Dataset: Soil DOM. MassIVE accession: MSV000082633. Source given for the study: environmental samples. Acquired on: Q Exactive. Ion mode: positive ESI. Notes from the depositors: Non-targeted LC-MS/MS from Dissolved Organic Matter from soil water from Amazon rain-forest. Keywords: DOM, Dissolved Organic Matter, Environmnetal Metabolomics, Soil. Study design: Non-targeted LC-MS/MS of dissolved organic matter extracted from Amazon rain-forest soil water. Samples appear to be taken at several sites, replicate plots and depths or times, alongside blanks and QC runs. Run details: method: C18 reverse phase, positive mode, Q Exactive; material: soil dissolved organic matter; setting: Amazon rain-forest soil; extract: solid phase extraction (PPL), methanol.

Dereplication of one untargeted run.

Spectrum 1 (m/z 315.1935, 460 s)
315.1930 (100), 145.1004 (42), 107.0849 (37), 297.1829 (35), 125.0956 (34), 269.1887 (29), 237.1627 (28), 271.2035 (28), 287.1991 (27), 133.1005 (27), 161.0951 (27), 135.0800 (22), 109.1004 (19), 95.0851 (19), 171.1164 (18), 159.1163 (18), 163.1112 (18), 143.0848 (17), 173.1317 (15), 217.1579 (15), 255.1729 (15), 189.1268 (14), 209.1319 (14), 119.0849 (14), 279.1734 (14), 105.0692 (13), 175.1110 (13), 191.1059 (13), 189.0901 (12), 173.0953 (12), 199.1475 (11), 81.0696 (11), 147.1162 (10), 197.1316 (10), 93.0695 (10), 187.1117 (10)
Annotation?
Composition C20H27O3+; not identified further.
Peak formulas, by exact mass: m/z 81.0696 C6H9+; m/z 93.0695 C7H9+; m/z 95.0851 C7H11+; m/z 105.0692 C8H9+; m/z 107.0849 C8H11+; m/z 109.1004 C8H13+; m/z 119.0849 C9H11+ loss of C11H16O3; m/z 125.0956 C8H13O+ loss of C12H14O2; m/z 133.1005 C10H13+ loss of C10H14O3; m/z 135.0800 C9H11O+ loss of C11H16O2; m/z 143.0848 C11H11+ loss of C9H16O3; m/z 145.1004 C11H13+ loss of C9H14O3; m/z 147.1162 C11H15+ loss of C9H12O3; m/z 159.1163 C12H15+ loss of C8H12O3; m/z 161.0951 C11H13O+ loss of C9H14O2; m/z 163.1112 C11H15O+ loss of C9H12O2; m/z 171.1164 C13H15+ loss of C7H12O3; m/z 173.0953 C12H13O+ loss of C8H14O2; m/z 173.1317 C13H17+ loss of C7H10O3; m/z 175.1110 C12H15O+ loss of C8H12O2; m/z 187.1117 C13H15O+ loss of C7H12O2; m/z 189.0901 C12H13O2+ loss of C8H14O; m/z 189.1268 C13H17O+ loss of C7H10O2; m/z 191.1059 C12H15O2+ loss of C8H12O; m/z 197.1316 C15H17+ loss of C5H10O3; m/z 199.1475 C15H19+ loss of C5H8O3; m/z 209.1319 C16H17+ loss of C4H10O3; m/z 217.1579 C15H21O+ loss of C5H6O2; m/z 237.1627 C18H21+ loss of C2H6O3; m/z 255.1729 C18H23O+ loss of C2H4O2; m/z 269.1887 C19H25O+ loss of CH2O2; m/z 271.2035 C19H27O+ loss of CO2; m/z 279.1734 C20H23O+ loss of 2 H2O; m/z 287.1991 C19H27O2+ loss of CO; m/z 297.1829 C20H25O2+ loss of H2O; m/z 315.1930 C20H27O3+ precursor

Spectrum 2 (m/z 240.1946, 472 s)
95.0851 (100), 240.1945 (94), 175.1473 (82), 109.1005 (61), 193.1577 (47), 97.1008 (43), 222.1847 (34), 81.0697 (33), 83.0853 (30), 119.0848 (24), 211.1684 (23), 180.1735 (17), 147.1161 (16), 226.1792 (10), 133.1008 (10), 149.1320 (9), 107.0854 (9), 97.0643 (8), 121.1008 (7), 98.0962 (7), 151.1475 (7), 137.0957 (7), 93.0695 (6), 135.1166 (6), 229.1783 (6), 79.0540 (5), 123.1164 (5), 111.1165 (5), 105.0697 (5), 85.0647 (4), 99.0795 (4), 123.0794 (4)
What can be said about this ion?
Composition C14H26NO2+; not identified further.
Peak formulas, by exact mass: m/z 79.0540 C6H7+ loss of C8H19NO2; m/z 81.0697 C6H9+ loss of C8H17NO2; m/z 83.0853 C6H11+ loss of C8H15NO2; m/z 85.0647 C5H9O+ loss of C9H17NO; m/z 93.0695 C7H9+ loss of C7H17NO2; m/z 95.0851 C7H11+ loss of C7H15NO2; m/z 97.0643 C6H9O+ loss of C8H17NO; m/z 97.1008 C7H13+ loss of C7H13NO2; m/z 98.0962 C6H12N+ loss of C8H14O2; m/z 99.0795 C6H11O+ loss of C8H15NO; m/z 105.0697 C8H9+ loss of C6H17NO2; m/z 107.0854 C8H11+ loss of C6H15NO2; m/z 109.1005 C8H13+ loss of C6H13NO2; m/z 111.1165 C8H15+ loss of C6H11NO2; m/z 119.0848 C9H11+ loss of C5H15NO2; m/z 121.1008 C9H13+ loss of C5H13NO2; m/z 123.1164 C9H15+ loss of C5H11NO2; m/z 135.1166 C10H15+ loss of C4H11NO2; m/z 137.0957 C9H13O+ loss of C5H13NO; m/z 147.1161 C11H15+ loss of C3H11NO2; m/z 149.1320 C11H17+ loss of C3H9NO2; m/z 151.1475 C11H19+ loss of C3H7NO2; m/z 175.1473 C13H19+ loss of CH7NO2; m/z 180.1735 C12H22N+ loss of C2H4O2; m/z 193.1577 C13H21O+ loss of CH5NO; m/z 211.1684 C13H23O2+ loss of CH3N; m/z 222.1847 C14H24NO+ loss of H2O; m/z 226.1792 C13H24NO2+ loss of CH2; m/z 240.1945 C14H26NO2+ precursor

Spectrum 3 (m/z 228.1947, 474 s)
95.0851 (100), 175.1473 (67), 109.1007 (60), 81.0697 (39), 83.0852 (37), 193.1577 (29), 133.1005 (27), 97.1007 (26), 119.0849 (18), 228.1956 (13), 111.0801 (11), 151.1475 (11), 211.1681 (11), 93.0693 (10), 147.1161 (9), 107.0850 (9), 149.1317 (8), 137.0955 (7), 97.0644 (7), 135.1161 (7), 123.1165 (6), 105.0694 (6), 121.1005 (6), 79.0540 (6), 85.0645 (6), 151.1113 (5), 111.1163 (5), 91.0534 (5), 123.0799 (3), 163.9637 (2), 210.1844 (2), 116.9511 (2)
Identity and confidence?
Composition C13H26NO2+; not identified further.
Peak formulas, by exact mass: m/z 79.0540 C6H7+ loss of C7H19NO2; m/z 81.0697 C6H9+ loss of C7H17NO2; m/z 83.0852 C6H11+ loss of C7H15NO2; m/z 85.0645 C5H9O+ loss of C8H17NO; m/z 91.0534 C7H7+ loss of C6H19NO2; m/z 93.0693 C7H9+ loss of C6H17NO2; m/z 95.0851 C7H11+ loss of C6H15NO2; m/z 97.0644 C6H9O+ loss of C7H17NO; m/z 97.1007 C7H13+ loss of C6H13NO2; m/z 105.0694 C8H9+ loss of C5H17NO2; m/z 107.0850 C8H11+ loss of C5H15NO2; m/z 109.1007 C8H13+ loss of C5H13NO2; m/z 111.0801 C7H11O+ loss of C6H15NO; m/z 111.1163 C8H15+ loss of C5H11NO2; m/z 119.0849 C9H11+ loss of C4H15NO2; m/z 121.1005 C9H13+ loss of C4H13NO2; m/z 123.1165 C9H15+ loss of C4H11NO2; m/z 133.1005 C10H13+ loss of C3H13NO2; m/z 135.1161 C10H15+ loss of C3H11NO2; m/z 147.1161 C11H15+ loss of C2H11NO2; m/z 149.1317 C11H17+ loss of C2H9NO2; m/z 151.1113 C10H15O+ loss of C3H11NO; m/z 151.1475 C11H19+ loss of C2H7NO2; m/z 175.1473 C13H19+ loss of 2 H2O + NH3; m/z 193.1577 C13H21O+ loss of H2O + NH3; m/z 211.1681 C13H23O2+ loss of NH3; m/z 228.1956 C13H26NO2+ precursor

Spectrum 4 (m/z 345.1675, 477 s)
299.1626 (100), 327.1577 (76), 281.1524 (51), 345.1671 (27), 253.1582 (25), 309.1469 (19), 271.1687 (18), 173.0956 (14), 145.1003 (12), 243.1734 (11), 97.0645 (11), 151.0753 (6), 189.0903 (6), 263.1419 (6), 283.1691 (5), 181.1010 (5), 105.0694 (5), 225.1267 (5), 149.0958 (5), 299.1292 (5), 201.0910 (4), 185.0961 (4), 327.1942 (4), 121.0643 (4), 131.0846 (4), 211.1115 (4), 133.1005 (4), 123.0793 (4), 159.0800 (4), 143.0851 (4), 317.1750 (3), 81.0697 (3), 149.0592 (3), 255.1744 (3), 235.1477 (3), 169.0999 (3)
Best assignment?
Composition C20H25O5+; not identified further.
Peak formulas, by exact mass: m/z 97.0645 C6H9O+; m/z 105.0694 C8H9+; m/z 121.0643 C8H9O+; m/z 131.0846 C10H11+; m/z 145.1003 C11H13+; m/z 149.0958 C10H13O+ loss of C10H12O4; m/z 151.0753 C9H11O2+ loss of C11H14O3; m/z 173.0956 C12H13O+ loss of C8H12O4; m/z 181.1010 C14H13+ loss of C6H12O5; m/z 185.0961 C13H13O+ loss of C7H12O4; m/z 189.0903 C12H13O2+ loss of C8H12O3; m/z 201.0910 C13H13O2+ loss of C7H12O3; m/z 211.1115 C15H15O+ loss of C5H10O4; m/z 225.1267 C16H17O+ loss of C4H8O4; m/z 243.1734 C17H23O+ loss of C3H2O4; m/z 253.1582 C18H21O+ loss of C2H4O4; m/z 263.1419 C19H19O+ loss of CH6O4; m/z 271.1687 C18H23O2+ loss of C2H2O3; m/z 281.1524 C19H21O2+ loss of CH2O2 + H2O; m/z 283.1691 C19H23O2+ loss of CH2O3; m/z 299.1626 C19H23O3+ loss of CH2O2; m/z 309.1469 C20H21O3+ loss of 2 H2O; m/z 327.1577 C20H23O4+ loss of H2O; m/z 345.1671 C20H25O5+ precursor

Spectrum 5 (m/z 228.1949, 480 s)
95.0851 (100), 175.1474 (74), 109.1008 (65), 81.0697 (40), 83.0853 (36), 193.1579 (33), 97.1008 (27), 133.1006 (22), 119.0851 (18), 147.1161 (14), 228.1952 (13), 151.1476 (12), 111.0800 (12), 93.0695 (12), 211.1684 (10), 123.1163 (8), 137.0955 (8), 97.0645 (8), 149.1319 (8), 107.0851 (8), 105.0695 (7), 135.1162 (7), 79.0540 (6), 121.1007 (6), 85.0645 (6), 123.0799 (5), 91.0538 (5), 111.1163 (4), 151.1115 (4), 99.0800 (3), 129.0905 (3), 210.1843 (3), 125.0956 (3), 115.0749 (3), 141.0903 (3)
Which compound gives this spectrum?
Composition C13H26NO2+; not identified further.
Peak formulas, by exact mass: m/z 79.0540 C6H7+ loss of C7H19NO2; m/z 81.0697 C6H9+ loss of C7H17NO2; m/z 83.0853 C6H11+ loss of C7H15NO2; m/z 85.0645 C5H9O+ loss of C8H17NO; m/z 91.0538 C7H7+ loss of C6H19NO2; m/z 93.0695 C7H9+ loss of C6H17NO2; m/z 95.0851 C7H11+ loss of C6H15NO2; m/z 97.0645 C6H9O+ loss of C7H17NO; m/z 97.1008 C7H13+ loss of C6H13NO2; m/z 105.0695 C8H9+ loss of C5H17NO2; m/z 107.0851 C8H11+ loss of C5H15NO2; m/z 109.1008 C8H13+ loss of C5H13NO2; m/z 111.0800 C7H11O+ loss of C6H15NO; m/z 111.1163 C8H15+ loss of C5H11NO2; m/z 119.0851 C9H11+ loss of C4H15NO2; m/z 121.1007 C9H13+ loss of C4H13NO2; m/z 123.0799 C8H11O+ loss of C5H15NO; m/z 123.1163 C9H15+ loss of C4H11NO2; m/z 133.1006 C10H13+ loss of C3H13NO2; m/z 135.1162 C10H15+ loss of C3H11NO2; m/z 147.1161 C11H15+ loss of C2H11NO2; m/z 149.1319 C11H17+ loss of C2H9NO2; m/z 151.1476 C11H19+ loss of C2H7NO2; m/z 175.1474 C13H19+ loss of 2 H2O + NH3; m/z 193.1579 C13H21O+ loss of H2O + NH3; m/z 211.1684 C13H23O2+ loss of NH3; m/z 228.1952 C13H26NO2+ precursor

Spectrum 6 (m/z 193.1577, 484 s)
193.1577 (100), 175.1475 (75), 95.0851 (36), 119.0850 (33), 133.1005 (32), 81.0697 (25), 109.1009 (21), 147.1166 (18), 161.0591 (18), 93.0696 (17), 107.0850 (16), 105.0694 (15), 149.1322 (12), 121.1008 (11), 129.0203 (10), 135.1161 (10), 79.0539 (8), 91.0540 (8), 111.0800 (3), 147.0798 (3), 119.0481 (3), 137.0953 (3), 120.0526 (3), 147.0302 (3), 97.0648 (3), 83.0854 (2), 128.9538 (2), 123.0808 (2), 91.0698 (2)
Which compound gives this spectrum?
Composition C13H21O+; not identified further. May be an in-source fragment.
Peak formulas, by exact mass: m/z 79.0539 C6H7+ loss of C7H14O; m/z 81.0697 C6H9+ loss of C7H12O; m/z 91.0540 C7H7+ loss of C6H14O; m/z 93.0696 C7H9+ loss of C6H12O; m/z 95.0851 C7H11+ loss of C6H10O; m/z 105.0694 C8H9+ loss of C5H12O; m/z 107.0850 C8H11+ loss of C5H10O; m/z 109.1009 C8H13+ loss of C5H8O; m/z 111.0800 C7H11O+ loss of C6H10; m/z 119.0850 C9H11+ loss of C4H10O; m/z 121.1008 C9H13+ loss of C4H8O; m/z 133.1005 C10H13+ loss of C3H8O; m/z 135.1161 C10H15+ loss of C3H6O; m/z 147.1166 C11H15+ loss of C2H6O; m/z 149.1322 C11H17+ loss of C2H4O; m/z 175.1475 C13H19+ loss of H2O; m/z 193.1577 C13H21O+ precursor

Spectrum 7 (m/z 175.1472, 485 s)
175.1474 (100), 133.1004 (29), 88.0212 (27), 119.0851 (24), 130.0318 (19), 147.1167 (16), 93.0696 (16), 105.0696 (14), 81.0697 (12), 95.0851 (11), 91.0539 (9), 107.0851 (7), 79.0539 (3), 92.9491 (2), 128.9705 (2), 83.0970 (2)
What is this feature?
Composition C13H19+; not identified further.
Peak formulas, by exact mass: m/z 79.0539 C6H7+ loss of C7H12; m/z 81.0697 C6H9+ loss of C7H10; m/z 91.0539 C7H7+ loss of C6H12; m/z 93.0696 C7H9+ loss of C6H10; m/z 95.0851 C7H11+ loss of C6H8; m/z 105.0696 C8H9+ loss of C5H10; m/z 107.0851 C8H11+ loss of C5H8; m/z 119.0851 C9H11+ loss of C4H8; m/z 133.1004 C10H13+ loss of C3H6; m/z 147.1167 C11H15+ loss of C2H4; m/z 175.1474 C13H19+ precursor
Chance of each structure for C13H20O [M+H-H2O]+: 2,5,5-trimethyl-1,3,6,7-tetrahydronaphthalen-2-ol, CC1(O)CC=C2C(=CCCC2(C)C)C1: 0.12; CC1=CC2=CC(O)CC(C)(C)C2CC1 (in silico): 0.03; something else: 0.85

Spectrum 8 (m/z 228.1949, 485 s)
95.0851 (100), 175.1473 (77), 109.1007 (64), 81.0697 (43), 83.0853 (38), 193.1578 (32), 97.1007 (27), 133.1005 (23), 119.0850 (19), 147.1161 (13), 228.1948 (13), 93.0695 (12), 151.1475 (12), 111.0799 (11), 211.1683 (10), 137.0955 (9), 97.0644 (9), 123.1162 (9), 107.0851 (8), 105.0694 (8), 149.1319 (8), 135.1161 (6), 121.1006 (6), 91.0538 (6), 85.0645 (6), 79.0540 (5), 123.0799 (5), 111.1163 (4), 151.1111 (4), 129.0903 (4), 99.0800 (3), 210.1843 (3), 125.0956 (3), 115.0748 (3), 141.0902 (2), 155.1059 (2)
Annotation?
Composition C13H26NO2+; not identified further. Class: Fatty Acyls.
Peak formulas, by exact mass: m/z 79.0540 C6H7+ loss of C7H19NO2; m/z 81.0697 C6H9+ loss of C7H17NO2; m/z 83.0853 C6H11+ loss of C7H15NO2; m/z 85.0645 C5H9O+ loss of C8H17NO; m/z 91.0538 C7H7+ loss of C6H19NO2; m/z 93.0695 C7H9+ loss of C6H17NO2; m/z 95.0851 C7H11+ loss of C6H15NO2; m/z 97.0644 C6H9O+ loss of C7H17NO; m/z 97.1007 C7H13+ loss of C6H13NO2; m/z 105.0694 C8H9+ loss of C5H17NO2; m/z 107.0851 C8H11+ loss of C5H15NO2; m/z 109.1007 C8H13+ loss of C5H13NO2; m/z 111.0799 C7H11O+ loss of C6H15NO; m/z 111.1163 C8H15+ loss of C5H11NO2; m/z 119.0850 C9H11+ loss of C4H15NO2; m/z 121.1006 C9H13+ loss of C4H13NO2; m/z 123.0799 C8H11O+ loss of C5H15NO; m/z 123.1162 C9H15+ loss of C4H11NO2; m/z 133.1005 C10H13+ loss of C3H13NO2; m/z 135.1161 C10H15+ loss of C3H11NO2; m/z 147.1161 C11H15+ loss of C2H11NO2; m/z 149.1319 C11H17+ loss of C2H9NO2; m/z 151.1475 C11H19+ loss of C2H7NO2; m/z 175.1473 C13H19+ loss of 2 H2O + NH3; m/z 193.1578 C13H21O+ loss of H2O + NH3; m/z 211.1683 C13H23O2+ loss of NH3; m/z 228.1948 C13H26NO2+ precursor
